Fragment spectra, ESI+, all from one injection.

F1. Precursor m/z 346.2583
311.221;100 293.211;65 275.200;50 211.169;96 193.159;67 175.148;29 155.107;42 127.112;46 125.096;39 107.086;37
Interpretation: Ion C18H36NO5+, likely [M+NH4]+ of C18H32O5; structure open. Elutes at 203 s.
Annotated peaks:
- m/z 107.086 C8H11+
- m/z 127.112 C8H15O+
- m/z 155.107 C9H15O2+ (loss of C9H21NO3)
- m/z 175.148 C13H19+ (loss of C5H17NO5)
- m/z 211.169 C13H23O2+ (loss of C5H13NO3)
- m/z 275.200 C18H27O2+ (loss of H9NO3)
- m/z 293.211 C18H29O3+ (loss of 2 H2O + NH3)
- m/z 311.221 C18H31O4+ (loss of H2O + NH3)

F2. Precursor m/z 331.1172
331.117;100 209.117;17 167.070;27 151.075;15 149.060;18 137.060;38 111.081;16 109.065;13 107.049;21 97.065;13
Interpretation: Tentative composition C18H19O6+. Elutes at 204 s.
Annotated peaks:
- m/z 97.065 C6H9O+
- m/z 107.049 C7H7O+
- m/z 109.065 C7H9O+
- m/z 111.081 C7H11O+
- m/z 137.060 C8H9O2+ (loss of C10H10O4)
- m/z 149.060 C9H9O2+ (loss of C9H10O4)
- m/z 151.075 C9H11O2+ (loss of C9H8O4)
- m/z 167.070 C9H11O3+ (loss of C9H8O3)
- m/z 331.117 C18H19O6+ (precursor)

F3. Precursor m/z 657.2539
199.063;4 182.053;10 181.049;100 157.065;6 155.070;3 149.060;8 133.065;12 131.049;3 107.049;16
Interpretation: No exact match. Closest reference: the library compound, O=C(CCc1ccc(O)cc1)CC(CCc1ccc(O)cc1)OC1OC(COC(=O)C=Cc2ccc(O)cc2)C(O)C(O)C1O ([M+H]+ 623.2487), shifted by +34.0055 (+H2O2). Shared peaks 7, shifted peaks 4. That gives C34H40O13 ([M+H]+). Reads as two hydroxyls across a double bond. The scaffold is a hypothesis. Elutes at 205 s.
Annotated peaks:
- m/z 107.049 C7H7O+
- m/z 131.049 C9H7O+
- m/z 133.065 C9H9O+
- m/z 149.060 C9H9O2+
- m/z 157.065 C11H9O+
- m/z 181.049 C9H9O4+

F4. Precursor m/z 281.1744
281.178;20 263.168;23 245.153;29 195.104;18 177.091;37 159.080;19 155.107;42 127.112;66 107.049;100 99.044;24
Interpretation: Ion C16H25O4+, likely [M+H]+ of C16H24O4; structure open. Elutes at 206 s.
Annotated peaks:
- m/z 99.044 C5H7O2+ (loss of C11H18O2)
- m/z 107.049 C7H7O+ (loss of C9H18O3)
- m/z 127.112 C8H15O+ (loss of C8H10O3)
- m/z 155.107 C9H15O2+ (loss of C7H10O2)
- m/z 177.091 C11H13O2+ (loss of C5H12O2)
- m/z 245.153 C16H21O2+ (loss of 2 H2O)

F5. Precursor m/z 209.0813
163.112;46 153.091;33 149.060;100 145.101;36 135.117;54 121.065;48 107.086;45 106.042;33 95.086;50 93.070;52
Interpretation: The ion is C11H13O4+. Elutes at 206 s.
Annotated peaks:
- m/z 93.070 C7H9+ (loss of C4H4O4)
- m/z 95.086 C7H11+ (loss of C4H2O4)
- m/z 106.042 C7H6O+•
- m/z 107.086 C8H11+ (loss of C3H2O4)
- m/z 121.065 C8H9O+ (loss of C3H4O3)
- m/z 149.060 C9H9O2+ (loss of C2H4O2)
- m/z 153.091 C9H13O2+ (loss of C2O2)

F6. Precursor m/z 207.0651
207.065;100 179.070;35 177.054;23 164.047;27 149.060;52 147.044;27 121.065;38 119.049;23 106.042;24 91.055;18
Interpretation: The ion is C11H11O4+. Elutes at 210 s.
Annotated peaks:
- m/z 91.055 C7H7+ (loss of C4H4O4)
- m/z 106.042 C7H6O+•
- m/z 119.049 C8H7O+ (loss of C3H4O3)
- m/z 121.065 C8H9O+ (loss of C3H2O3)
- m/z 147.044 C9H7O2+ (loss of C2H4O2)
- m/z 149.060 C9H9O2+ (loss of C2H2O2)
- m/z 164.047 C9H8O3+•
- m/z 177.054 C10H9O3+ (loss of CH2O)
- m/z 179.070 C10H11O3+ (loss of CO)
- m/z 207.065 C11H11O4+ (precursor)

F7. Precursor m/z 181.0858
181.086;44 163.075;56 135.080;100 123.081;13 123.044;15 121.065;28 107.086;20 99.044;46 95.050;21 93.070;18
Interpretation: The ion is C10H13O3+. Elutes at 215 s.
Annotated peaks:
- m/z 93.070 C7H9+ (loss of C3H4O3)
- m/z 95.050 C6H7O+ (loss of C4H6O2)
- m/z 99.044 C5H7O2+ (loss of C5H6O)
- m/z 107.086 C8H11+ (loss of C2H2O3)
- m/z 121.065 C8H9O+ (loss of C2H4O2)
- m/z 123.044 C7H7O2+ (loss of C3H6O)
- m/z 163.075 C10H11O2+ (loss of H2O)
- m/z 181.086 C10H13O3+ (precursor)

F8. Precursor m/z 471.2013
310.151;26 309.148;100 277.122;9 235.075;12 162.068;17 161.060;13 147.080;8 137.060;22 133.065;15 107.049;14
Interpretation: Tentative composition C26H31O8+. Elutes at 217 s.
Annotated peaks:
- m/z 107.049 C7H7O+
- m/z 133.065 C9H9O+
- m/z 137.060 C8H9O2+
- m/z 147.080 C10H11O+
- m/z 161.060 C10H9O2+
- m/z 162.068 C10H10O2+•
- m/z 235.075 C16H11O2+
- m/z 309.148 C20H21O3+ (loss of C6H10O5)

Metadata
Listed for the study as a whole: Homo sapiens, environmental samples
Acquired on: Orbitrap (Q-Exactive)
Preparation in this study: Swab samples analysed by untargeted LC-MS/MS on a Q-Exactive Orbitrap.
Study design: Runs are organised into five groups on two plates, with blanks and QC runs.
Sample: material: swab
